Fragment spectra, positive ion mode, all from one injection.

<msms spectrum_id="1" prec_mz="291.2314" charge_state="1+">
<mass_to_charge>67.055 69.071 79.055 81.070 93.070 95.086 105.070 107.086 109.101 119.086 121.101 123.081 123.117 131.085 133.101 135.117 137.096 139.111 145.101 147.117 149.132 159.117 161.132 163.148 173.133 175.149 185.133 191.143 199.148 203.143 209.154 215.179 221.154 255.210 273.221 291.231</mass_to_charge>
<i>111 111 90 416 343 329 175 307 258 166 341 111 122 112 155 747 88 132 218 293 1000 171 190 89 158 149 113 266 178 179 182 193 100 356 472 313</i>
<ion>"C5H7+" "C5H9+" "C6H7+" "C6H9+" "C7H9+ (C12H22O2 lost)" "C7H11+ (C12H20O2 lost)" "C8H9+ (C11H22O2 lost)" "C8H11+ (C11H20O2 lost)" "C8H13+ (C11H18O2 lost)" "C9H11+ (C10H20O2 lost)" "" "C8H11O+ (C11H20O lost)" "C9H15+ (C10H16O2 lost)" "C10H11+ (C9H20O2 lost)" "C10H13+ (C9H18O2 lost)" "C10H15+ (C9H16O2 lost)" "C9H13O+ (C10H18O lost)" "C9H15O+ (C10H16O lost)" "C11H13+ (C8H18O2 lost)" "C11H15+ (C8H16O2 lost)" "C11H17+ (C8H14O2 lost)" "C12H15+ (C7H16O2 lost)" "C12H17+ (C7H14O2 lost)" "C12H19+ (C7H12O2 lost)" "C13H17+ (C6H14O2 lost)" "C13H19+ (C6H12O2 lost)" "" "C13H19O+ (C6H12O lost)" "" "C14H19O+ (C5H12O lost)" "C13H21O2+ (C6H10 lost)" "C16H23+ (C3H8O2 lost)" "C14H21O2+ (C5H10 lost)" "C19H27+ (2 H2O lost)" "C19H29O+ (H2O lost)" "C19H31O2+ precursor"</ion>
</msms>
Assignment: C19H31O2+; most likely C19H30O2 as [M+H]+. No structure assigned. RT 4.9 min.
Candidates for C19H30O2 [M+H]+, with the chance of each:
  androst-5-en-3beta,17beta-diol, CC12CCC(O)CC1=CCC1C2CCC2(C)C(O)CCC12 (0.11)
  something else (0.89)

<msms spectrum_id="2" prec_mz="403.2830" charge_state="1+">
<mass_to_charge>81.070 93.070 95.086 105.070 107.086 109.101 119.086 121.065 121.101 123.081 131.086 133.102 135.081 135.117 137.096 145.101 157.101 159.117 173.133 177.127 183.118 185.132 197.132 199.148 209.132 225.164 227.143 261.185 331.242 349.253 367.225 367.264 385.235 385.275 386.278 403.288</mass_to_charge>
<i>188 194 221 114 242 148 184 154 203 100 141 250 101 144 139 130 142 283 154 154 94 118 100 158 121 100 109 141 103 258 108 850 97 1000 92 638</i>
<ion>"C6H9+" "C7H9+" "C7H11+" "C8H9+" "C8H11+" "C8H13+" "C9H11+" "C8H9O+" "" "C8H11O+" "C10H11+" "C10H13+" "" "C10H15+" "" "C11H13+" "C12H13+" "C12H15+" "C13H17+" "" "C14H15+" "C14H17+" "C15H17+" "C15H19+" "C16H17+ (C9H22O4 lost)" "C17H21+ (C8H18O4 lost)" "" "" "" "C25H33O+ (3 H2O lost)" "" "C25H35O2+ (2 H2O lost)" "" "C25H37O3+ (H2O lost)" "" "C25H39O4+ precursor"</ion>
</msms>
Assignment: Level 3: related to the [M+H-H2O]+ ion of Gitoxigenin, CC12CCC(O)CC1CCC1C2CCC2(C)C(C3=CC(=O)OC3)C(O)CC12O, with +C2H6 (+30.0470 Da). Ion formula C25H39O4+. The scaffold is a hypothesis. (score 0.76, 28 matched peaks). RT 4.6 min.

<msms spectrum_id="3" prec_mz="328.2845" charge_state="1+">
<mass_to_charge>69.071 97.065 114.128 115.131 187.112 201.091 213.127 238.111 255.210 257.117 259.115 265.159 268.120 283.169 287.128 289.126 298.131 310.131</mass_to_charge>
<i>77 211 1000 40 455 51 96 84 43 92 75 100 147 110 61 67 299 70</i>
<ion>"C5H9+" "C6H9O+" "C7H16N+" "" "" "" "" "" "" "" "" "" "" "" "" "" "" ""</ion>
</msms>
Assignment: Ion formula C19H38NO3+; adduct and structure open. RT 5.1 min.

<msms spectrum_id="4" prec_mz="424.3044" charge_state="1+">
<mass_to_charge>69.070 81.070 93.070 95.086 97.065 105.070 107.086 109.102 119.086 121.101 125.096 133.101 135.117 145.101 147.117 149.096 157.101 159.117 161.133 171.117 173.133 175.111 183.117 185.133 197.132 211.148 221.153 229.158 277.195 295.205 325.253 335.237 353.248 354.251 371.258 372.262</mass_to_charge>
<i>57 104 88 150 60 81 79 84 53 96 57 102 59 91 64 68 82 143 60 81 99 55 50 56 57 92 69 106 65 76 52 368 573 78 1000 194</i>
<ion>"" "C6H9+" "C7H9+" "C7H11+" "" "C8H9+" "C8H11+" "" "C9H11+" "" "" "C10H13+" "" "C11H13+" "C11H15+" "" "C12H13+" "C12H15+" "" "C13H15+" "C13H17+" "" "C14H15+" "C14H17+" "C15H17+" "C16H19+" "" "" "" "" "" "C24H31O+ (H11NO4 lost)" "C24H33O2+ (H9NO3 lost)" "" "C24H35O3+ (2 H2O + NH3 lost)" ""</ion>
</msms>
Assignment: Level 3: C24H38O5 | [M+NH4]+ | 3-Dehydrocholic acid or isomer | CC(CCC(=O)O)C1CCC2C3C(O)CC4CC(=O)CCC4(C)C3CC(O)C12C. Compound class: Lipids and lipid-like molecules > Steroids and steroid derivatives. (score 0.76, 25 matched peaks). RT 4.4 min.

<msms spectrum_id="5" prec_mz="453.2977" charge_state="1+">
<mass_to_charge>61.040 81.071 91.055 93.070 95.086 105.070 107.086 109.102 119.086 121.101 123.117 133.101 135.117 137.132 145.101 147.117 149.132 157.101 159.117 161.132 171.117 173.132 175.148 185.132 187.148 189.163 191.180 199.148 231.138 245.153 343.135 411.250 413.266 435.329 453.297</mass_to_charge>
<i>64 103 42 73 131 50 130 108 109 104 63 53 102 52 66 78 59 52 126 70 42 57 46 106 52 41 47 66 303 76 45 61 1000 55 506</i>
<ion>"" "C6H9+" "C7H7+" "C7H9+" "C7H11+" "C8H9+" "C8H11+" "C8H13+" "C9H11+" "" "C9H15+" "C10H13+" "C10H15+" "C10H17+" "C11H13+" "C11H15+" "C11H17+" "C12H13+" "C12H15+" "C12H17+" "C13H15+" "C13H17+" "C13H19+" "C14H17+" "C14H19+" "C14H21+" "C14H23+" "C15H19+" "C15H19O2+" "C16H21O2+" "" "C24H36NaO4+ (C3H6 lost)" "C24H38NaO4+ (C3H4 lost)" "" "C27H42NaO4+ precursor"</ion>
</msms>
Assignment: Ion formula C27H42NaO4+; adduct and structure open. Another ion of the same compound would help confirm this. RT 5.3 min.

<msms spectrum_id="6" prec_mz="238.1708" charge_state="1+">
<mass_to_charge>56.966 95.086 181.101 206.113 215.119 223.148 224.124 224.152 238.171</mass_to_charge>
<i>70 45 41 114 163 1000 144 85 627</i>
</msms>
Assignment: Unassigned. RT 5.3 min.

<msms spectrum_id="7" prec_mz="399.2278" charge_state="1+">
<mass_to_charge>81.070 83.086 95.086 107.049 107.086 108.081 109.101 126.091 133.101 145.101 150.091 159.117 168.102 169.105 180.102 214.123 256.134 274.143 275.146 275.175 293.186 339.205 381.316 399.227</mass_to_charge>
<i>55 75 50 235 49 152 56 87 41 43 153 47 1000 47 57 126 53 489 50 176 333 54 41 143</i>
<ion>"C6H9+" "C6H11+" "C7H11+" "C7H7O+" "C8H11+" "C7H10N+" "C8H13+" "C7H12NO+" "C10H13+" "C11H13+" "C9H12NO+" "C12H15+" "C9H14NO2+" "" "C10H14NO2+" "C14H16NO+ (C9H15NO3 lost)" "C16H18NO2+ (C7H13NO2 lost)" "C16H20NO3+ (C7H11NO lost)" "" "C16H23N2O2+ (C7H8O2 lost)" "C16H25N2O3+ (C7H6O lost)" "" "" "C23H31N2O4+ precursor"</ion>
</msms>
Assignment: C23H31N2O4+; most likely C23H30N2O4 as [M+H]+. No structure assigned. RT 4.6 min.

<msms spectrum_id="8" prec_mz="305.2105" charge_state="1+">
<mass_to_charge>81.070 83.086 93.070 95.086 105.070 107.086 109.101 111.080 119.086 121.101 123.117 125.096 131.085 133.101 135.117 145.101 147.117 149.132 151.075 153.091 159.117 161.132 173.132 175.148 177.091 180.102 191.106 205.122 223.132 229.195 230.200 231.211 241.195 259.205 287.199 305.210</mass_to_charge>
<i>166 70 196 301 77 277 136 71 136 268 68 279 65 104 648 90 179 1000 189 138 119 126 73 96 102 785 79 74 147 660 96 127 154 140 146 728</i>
<ion>"C6H9+" "C6H11+" "C7H9+" "C7H11+" "C8H9+" "C8H11+ (C11H18O3 lost)" "C8H13+ (C11H16O3 lost)" "C7H11O+ (C12H18O2 lost)" "C9H11+ (C10H18O3 lost)" "" "C9H15+ (C10H14O3 lost)" "C8H13O+ (C11H16O2 lost)" "C10H11+ (C9H18O3 lost)" "C10H13+ (C9H16O3 lost)" "C10H15+ (C9H14O3 lost)" "C11H13+ (C8H16O3 lost)" "C11H15+ (C8H14O3 lost)" "C11H17+ (C8H12O3 lost)" "C9H11O2+ (C10H18O lost)" "C9H13O2+ (C10H16O lost)" "C12H15+ (C7H14O3 lost)" "C12H17+ (C7H12O3 lost)" "C13H17+ (C6H12O3 lost)" "C13H19+ (C6H10O3 lost)" "C11H13O2+ (C8H16O lost)" "" "C12H15O2+ (C7H14O lost)" "C13H17O2+ (C6H12O lost)" "C13H19O3+ (C6H10 lost)" "C17H25+ (C2H4O3 lost)" "" "C17H27+ (C2H2O3 lost)" "C18H25+ (CH2O2 + H2O lost)" "" "" "C19H29O3+ precursor"</ion>
</msms>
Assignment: Ion formula C19H29O3+; adduct and structure open. RT 4.6 min.

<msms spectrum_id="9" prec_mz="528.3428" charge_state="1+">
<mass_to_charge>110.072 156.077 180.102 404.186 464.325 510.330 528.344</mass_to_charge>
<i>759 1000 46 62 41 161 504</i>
<ion>"C5H8N3+" "C6H10N3O2+" "C10H14NO2+" "" "" "" "C30H46N3O5+ precursor"</ion>
</msms>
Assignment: C30H46N3O5+; most likely C30H45N3O5 as [M+H]+. No structure assigned. Likely class: Steroids and steroid derivatives. RT 4.4 min.
Candidates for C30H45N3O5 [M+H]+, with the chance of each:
  CC(CCC(=O)NC(Cc1cnc[nH]1)C(=O)O)C1CCC2C3C(O)CC4CC(=O)CCC4(C)C3CCC12C (in silico) (0.09)
  CC(CCC(=O)NC(Cc1c[nH]cn1)C(=O)O)C1CCC2C3CCC4CC(=O)CCC4(C)C3CC(O)C12C (in silico) (0.05)
  something else (0.86)

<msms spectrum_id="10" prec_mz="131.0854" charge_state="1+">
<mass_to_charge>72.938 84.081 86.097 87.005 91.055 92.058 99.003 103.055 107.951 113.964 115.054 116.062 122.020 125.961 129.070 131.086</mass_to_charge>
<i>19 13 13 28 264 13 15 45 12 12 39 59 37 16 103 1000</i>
<ion>"" "" "" "" "C7H7+ (C3H4 lost)" "" "" "C8H7+ (C2H4 lost)" "" "" "C9H7+ (CH4 lost)" "C9H8+•" "" "" "" "C10H11+ precursor"</ion>
</msms>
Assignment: Ion formula C10H11+; adduct and structure open. RT 5.2 min.

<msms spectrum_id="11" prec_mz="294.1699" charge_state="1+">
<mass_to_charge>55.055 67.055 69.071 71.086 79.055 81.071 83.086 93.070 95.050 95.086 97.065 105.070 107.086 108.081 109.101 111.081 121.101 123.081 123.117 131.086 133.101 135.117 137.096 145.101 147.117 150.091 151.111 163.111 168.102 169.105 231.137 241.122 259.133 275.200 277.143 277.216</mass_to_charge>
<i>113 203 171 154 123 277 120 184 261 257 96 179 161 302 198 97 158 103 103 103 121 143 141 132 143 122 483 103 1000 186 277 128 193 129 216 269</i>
<ion>"C4H7+" "C5H7+" "C5H9+" "C5H11+" "C6H7+" "C6H9+" "C6H11+" "C7H9+" "C6H7O+ (C10H17NO3 lost)" "C7H11+ (C9H13NO4 lost)" "C6H9O+ (C10H15NO3 lost)" "C8H9+ (C8H15NO4 lost)" "C8H11+ (C8H13NO4 lost)" "" "C8H13+ (C8H11NO4 lost)" "C7H11O+ (C9H13NO3 lost)" "" "C8H11O+ (C8H13NO3 lost)" "C9H15+ (C7H9NO4 lost)" "C10H11+ (C6H13NO4 lost)" "C10H13+ (C6H11NO4 lost)" "C10H15+ (C6H9NO4 lost)" "C9H13O+ (C7H11NO3 lost)" "C11H13+ (C5H11NO4 lost)" "C11H15+ (C5H9NO4 lost)" "C9H12NO+ (C7H12O3 lost)" "C10H15O+ (C6H9NO3 lost)" "C11H15O+ (C5H9NO3 lost)" "C9H14NO2+ (C7H10O2 lost)" "" "" "C16H17O2+ (2 H2O + NH3 lost)" "C16H19O3+ (H2O + NH3 lost)" "" "C16H21O4+ (NH3 lost)" ""</ion>
</msms>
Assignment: Ion formula C16H24NO4+; adduct and structure open. RT 5.0 min.

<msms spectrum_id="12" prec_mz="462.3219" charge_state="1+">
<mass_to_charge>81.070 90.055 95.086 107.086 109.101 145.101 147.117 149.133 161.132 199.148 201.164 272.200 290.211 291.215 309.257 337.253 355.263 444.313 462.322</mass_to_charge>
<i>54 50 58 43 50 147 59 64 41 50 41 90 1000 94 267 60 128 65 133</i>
<ion>"C6H9+" "C3H8NO2+" "C7H11+" "C8H11+" "C8H13+" "C11H13+" "C11H15+" "C11H17+" "C12H17+" "C15H19+" "C15H21+" "C18H26NO+ (C9H18O4 lost)" "C18H28NO2+ (C9H16O3 lost)" "" "C23H33+ (C4H11NO5 lost)" "C24H33O+ (C3H11NO4 lost)" "C24H35O2+ (C3H9NO3 lost)" "C27H42NO4+ (H2O lost)" "C27H44NO5+ precursor"</ion>
</msms>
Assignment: Ion formula probably C27H44NO5+. Likely class: Steroids and steroid derivatives. RT 5.0 min.

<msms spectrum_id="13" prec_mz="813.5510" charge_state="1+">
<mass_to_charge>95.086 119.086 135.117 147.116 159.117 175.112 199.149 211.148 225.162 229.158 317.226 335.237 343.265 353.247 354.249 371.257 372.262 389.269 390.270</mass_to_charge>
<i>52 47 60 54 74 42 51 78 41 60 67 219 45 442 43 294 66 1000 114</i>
<ion>"C7H11+" "C9H11+" "C10H15+" "C11H15+" "C12H15+" "C12H15O+" "C15H19+" "C16H19+" "" "C16H21O+" "C24H29+" "C24H31O+" "C23H35O2+" "" "" "" "" "C24H37O4+" ""</ion>
</msms>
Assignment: Ion formula C48H77O10+; adduct and structure open. Likely class: Steroids and steroid derivatives. RT 4.9 min.

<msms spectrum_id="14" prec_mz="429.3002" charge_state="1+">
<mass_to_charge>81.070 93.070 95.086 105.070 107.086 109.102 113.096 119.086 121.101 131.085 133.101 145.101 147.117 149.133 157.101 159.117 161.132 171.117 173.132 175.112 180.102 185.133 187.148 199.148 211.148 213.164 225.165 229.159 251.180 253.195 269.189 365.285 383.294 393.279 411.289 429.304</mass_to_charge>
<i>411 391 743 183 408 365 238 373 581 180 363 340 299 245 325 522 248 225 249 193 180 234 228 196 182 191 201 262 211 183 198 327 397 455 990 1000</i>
<ion>"C6H9+" "C7H9+" "C7H11+" "C8H9+" "C8H11+" "C8H13+" "" "C9H11+" "" "C10H11+" "C10H13+" "C11H13+" "C11H15+" "C11H17+" "C12H13+" "C12H15+" "C12H17+" "C13H15+" "C13H17+" "C12H15O+" "" "C14H17+" "C14H19+" "C15H19+" "C16H19+" "C16H21+" "C17H21+" "C16H21O+" "" "" "" "" "" "C27H37O2+ (2 H2O lost)" "C27H39O3+ (H2O lost)" "C27H41O4+ precursor"</ion>
</msms>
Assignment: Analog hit: 9-acetyl-17-hydroxy-10,14-dimethyl-20-oxahexacyclo[11.9.0.0<2,10>.0<4,9>.0<14, 19>.0<19,21>]docosane | CC(=O)C12CCCCC1CC1C3CC4OC45CC(O)CCC5(C)C3CCC12C | [M+H]+ | delta +42.0106 | +C2H2O. So [M+H]+ of C27H40O4. The scaffold is a hypothesis. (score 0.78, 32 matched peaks). RT 5.0 min.

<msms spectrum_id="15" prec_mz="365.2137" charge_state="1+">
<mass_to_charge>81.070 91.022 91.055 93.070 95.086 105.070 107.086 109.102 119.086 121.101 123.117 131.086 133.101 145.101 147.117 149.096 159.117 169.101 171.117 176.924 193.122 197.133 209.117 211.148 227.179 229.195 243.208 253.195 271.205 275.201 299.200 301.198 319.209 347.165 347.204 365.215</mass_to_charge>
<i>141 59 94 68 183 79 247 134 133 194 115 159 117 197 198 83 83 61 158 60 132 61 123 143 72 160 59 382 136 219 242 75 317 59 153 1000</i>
<ion>"C6H9+" "C3H7OS+" "C7H7+" "C7H9+" "C7H11+" "C8H9+" "C8H11+" "C8H13+" "C9H11+" "" "C9H15+" "C10H11+" "C10H13+" "C11H13+" "C11H15+" "C10H13O+" "C12H15+" "C13H13+ (C8H20O3S lost)" "C13H15+ (C8H18O3S lost)" "" "C12H17O2+ (C9H16OS lost)" "C15H17+ (C6H16O3S lost)" "C12H17O3+ (C9H16S lost)" "C16H19+ (C5H14O3S lost)" "C17H23+ (C4H10O3S lost)" "C17H25+ (C4H8O3S lost)" "" "C19H25+ (C2H8O3S lost)" "C19H27O+ (C2H6O2S lost)" "C18H27O2+ (C3H6OS lost)" "" "" "C20H31OS+ (CH2O2 lost)" "" "C21H31O2S+ (H2O lost)" "C21H33O3S+ precursor"</ion>
</msms>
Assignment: C21H33O3S+ fits the precursor and fragments; [M+H]+ of C21H32O3S. Structure not assigned. RT 5.0 min.

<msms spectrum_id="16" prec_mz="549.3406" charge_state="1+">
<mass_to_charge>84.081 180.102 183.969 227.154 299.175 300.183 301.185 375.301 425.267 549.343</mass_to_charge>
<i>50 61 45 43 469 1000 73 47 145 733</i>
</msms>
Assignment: No annotation. RT 4.4 min.

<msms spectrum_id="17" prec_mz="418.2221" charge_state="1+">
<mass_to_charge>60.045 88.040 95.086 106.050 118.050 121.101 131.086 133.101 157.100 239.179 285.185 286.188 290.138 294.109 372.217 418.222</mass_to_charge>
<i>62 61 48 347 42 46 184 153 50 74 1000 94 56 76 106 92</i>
<ion>"C2H6NO+" "C3H6NO2+" "C7H11+" "C3H8NO3+" "C4H8NO3+" "" "C10H11+" "C10H13+" "C12H13+" "" "C19H25O2+ (C4H7NO4 lost)" "" "C16H20NO4+ (C7H12O2 lost)" "" "C22H30NO4+ (CH2O2 lost)" "C23H32NO6+ precursor"</ion>
</msms>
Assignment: Ion formula C23H32NO6+; adduct and structure open. Likely class: Prenol lipids. RT 4.4 min.

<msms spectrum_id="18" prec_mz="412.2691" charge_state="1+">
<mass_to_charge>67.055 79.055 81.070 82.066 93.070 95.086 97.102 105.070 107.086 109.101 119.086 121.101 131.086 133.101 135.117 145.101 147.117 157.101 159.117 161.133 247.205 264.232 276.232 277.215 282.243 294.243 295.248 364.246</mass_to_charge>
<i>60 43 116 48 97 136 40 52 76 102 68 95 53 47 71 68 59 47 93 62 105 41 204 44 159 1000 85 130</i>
<ion>"C5H7+" "C6H7+" "C6H9+" "C5H8N+" "C7H9+" "C7H11+" "C7H13+" "C8H9+" "C8H11+" "C8H13+" "C9H11+" "" "C10H11+" "C10H13+" "C10H15+" "C11H13+" "C11H15+" "C12H13+" "C12H15+" "C12H17+" "C17H27O+ (C5H11NO5 lost)" "C17H30NO+ (C5H8O5 lost)" "C18H30NO+ (C4H8O5 lost)" "" "C17H32NO2+ (C5H6O4 lost)" "C18H32NO2+ (C4H6O4 lost)" "" ""</ion>
</msms>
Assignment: Ion formula C22H38NO6+; adduct and structure open. RT 4.8 min.

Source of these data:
Species: Rattus norvegicus
Acquired on: Q Exactive
Study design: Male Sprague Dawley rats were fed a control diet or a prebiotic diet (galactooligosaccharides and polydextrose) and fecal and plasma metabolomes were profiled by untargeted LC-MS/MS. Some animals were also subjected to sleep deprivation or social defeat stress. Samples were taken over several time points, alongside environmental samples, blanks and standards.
Strain: Sprague Dawley
Method: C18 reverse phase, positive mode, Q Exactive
Time: time point 2
Treatment: prebiotic diet (GOS and polydextrose)
Latitude and longitude as deposited: 42.06 N, 87.67 W
Extract: methanol-water methanol-water (1:1)
Material: feces
Study: ONR Primary - Stool and Plasma
